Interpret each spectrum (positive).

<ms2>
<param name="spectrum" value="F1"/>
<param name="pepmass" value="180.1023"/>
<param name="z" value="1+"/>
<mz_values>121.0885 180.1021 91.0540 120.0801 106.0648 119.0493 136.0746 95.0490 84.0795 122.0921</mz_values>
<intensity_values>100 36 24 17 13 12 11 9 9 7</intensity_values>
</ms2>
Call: C10H14NO2+; most likely C10H13NO2 as [M+H]+. No structure assigned. Eluted at 59 s.
Annotated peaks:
m/z 180.1021 C10H14NO2+ precursor
m/z 136.0746 C8H10NO+
m/z 121.0885 C8H11N+•
m/z 120.0801 C8H10N+
m/z 119.0493 C8H7O+
m/z 106.0648 C7H8N+
m/z 95.0490 C6H7O+
m/z 91.0540 C7H7+

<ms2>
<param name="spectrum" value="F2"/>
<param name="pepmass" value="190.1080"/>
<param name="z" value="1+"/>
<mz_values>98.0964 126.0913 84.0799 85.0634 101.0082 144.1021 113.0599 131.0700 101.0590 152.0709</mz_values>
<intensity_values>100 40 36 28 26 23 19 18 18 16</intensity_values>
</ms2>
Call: Composition C8H16NO4+; not identified further. Eluted at 48 s.
Annotated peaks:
m/z 144.1021 C7H14NO2+
m/z 131.0700 C6H11O3+
m/z 126.0913 C7H12NO+
m/z 113.0599 C6H9O2+
m/z 101.0590 C5H9O2+
m/z 98.0964 C6H12N+
m/z 84.0799 C5H10N+

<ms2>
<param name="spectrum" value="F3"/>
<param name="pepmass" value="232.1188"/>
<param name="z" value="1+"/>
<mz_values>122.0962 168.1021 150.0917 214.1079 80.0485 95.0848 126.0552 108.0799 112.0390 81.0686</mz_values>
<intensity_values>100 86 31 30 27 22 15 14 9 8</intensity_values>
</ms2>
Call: Composition C10H18NO5+; not identified further. Likely class: Carboxylic acids and derivatives. Eluted at 47 s.
Annotated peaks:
m/z 214.1079 C10H16NO4+
m/z 168.1021 C9H14NO2+
m/z 150.0917 C9H12NO+
m/z 126.0552 C6H8NO2+
m/z 122.0962 C8H12N+
m/z 112.0390 C5H6NO2+
m/z 108.0799 C7H10N+
m/z 95.0848 C7H11+
m/z 80.0485 C5H6N+

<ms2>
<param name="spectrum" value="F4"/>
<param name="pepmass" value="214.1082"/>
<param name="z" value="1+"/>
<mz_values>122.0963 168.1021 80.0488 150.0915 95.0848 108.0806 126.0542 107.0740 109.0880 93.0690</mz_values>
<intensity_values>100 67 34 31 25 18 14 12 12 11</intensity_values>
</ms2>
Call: Formula C10H15NO4, ion [M+H]+. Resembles kainic acid (O=C(O)CC1C(C(=C)C)CNC1C(=O)O) but not peak for peak; possibly an isomer. Co-elutes with F3, which gives this ion as a fragment: possibly formed in the source. Eluted at 51 s.
Annotated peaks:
m/z 168.1021 C9H14NO2+
m/z 150.0915 C9H12NO+
m/z 126.0542 C6H8NO2+
m/z 122.0963 C8H12N+
m/z 108.0806 C7H10N+
m/z 95.0848 C7H11+
m/z 93.0690 C7H9+
m/z 80.0488 C5H6N+

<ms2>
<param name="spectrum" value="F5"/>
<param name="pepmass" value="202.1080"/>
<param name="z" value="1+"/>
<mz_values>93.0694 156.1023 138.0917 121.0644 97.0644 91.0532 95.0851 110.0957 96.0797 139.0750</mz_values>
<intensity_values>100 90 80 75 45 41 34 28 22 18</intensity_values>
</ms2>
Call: Composition C9H16NO4+; not identified further. Eluted at 70 s.
Annotated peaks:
m/z 156.1023 C8H14NO2+
m/z 139.0750 C8H11O2+
m/z 138.0917 C8H12NO+
m/z 121.0644 C8H9O+
m/z 110.0957 C7H12N+
m/z 97.0644 C6H9O+
m/z 95.0851 C7H11+
m/z 93.0694 C7H9+
m/z 91.0532 C7H7+

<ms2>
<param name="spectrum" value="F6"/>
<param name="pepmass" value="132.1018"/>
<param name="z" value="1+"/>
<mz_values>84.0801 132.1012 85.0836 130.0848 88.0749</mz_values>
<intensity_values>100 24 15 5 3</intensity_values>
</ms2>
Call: C6H14NO2+; most likely C6H13NO2 as [M+H]+. No structure assigned. Eluted at 36 s.
Annotated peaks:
m/z 132.1012 C6H14NO2+ precursor
m/z 84.0801 C5H10N+
Possible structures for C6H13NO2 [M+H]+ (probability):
4-(2-Hydroxyethyl)morpholine, OCCN1CCOCC1 12%
other 88%

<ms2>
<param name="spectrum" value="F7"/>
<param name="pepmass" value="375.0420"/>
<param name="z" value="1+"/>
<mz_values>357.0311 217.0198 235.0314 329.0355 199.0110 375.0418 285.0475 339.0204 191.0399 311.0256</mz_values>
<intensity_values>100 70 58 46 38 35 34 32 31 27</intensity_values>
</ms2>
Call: C18H10F3N2O2S+ fits the precursor and fragments; [M+H]+ of C18H9F3N2O2S. Structure not assigned. Eluted at 57 s.
Annotated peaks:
m/z 375.0418 C18H10F3N2O2S+ precursor
m/z 357.0311 C18H8F3N2OS+
m/z 329.0355 C17H8F3N2S+
m/z 199.0110 C8H2F3N2O+

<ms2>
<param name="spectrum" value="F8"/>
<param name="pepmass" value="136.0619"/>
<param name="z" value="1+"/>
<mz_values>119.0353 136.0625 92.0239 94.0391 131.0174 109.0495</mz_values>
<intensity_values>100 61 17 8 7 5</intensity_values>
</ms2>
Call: Composition C5H6N5+; not identified further. Likely class: Imidazopyrimidines. Eluted at 48 s.
Annotated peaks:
m/z 136.0625 C5H6N5+ precursor
m/z 119.0353 C5H3N4+
m/z 94.0391 C4H4N3+
m/z 92.0239 C4H2N3+

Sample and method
Source: Kyphosus cinerascens
Instrument: maXis
Preparation in this study: Gut section extracts analysed by untargeted LC-MS/MS on a maXis qTOF instrument; extraction blanks included.
Setting: wild-caught
Material: hindgut
Treatment: wild diet
Title: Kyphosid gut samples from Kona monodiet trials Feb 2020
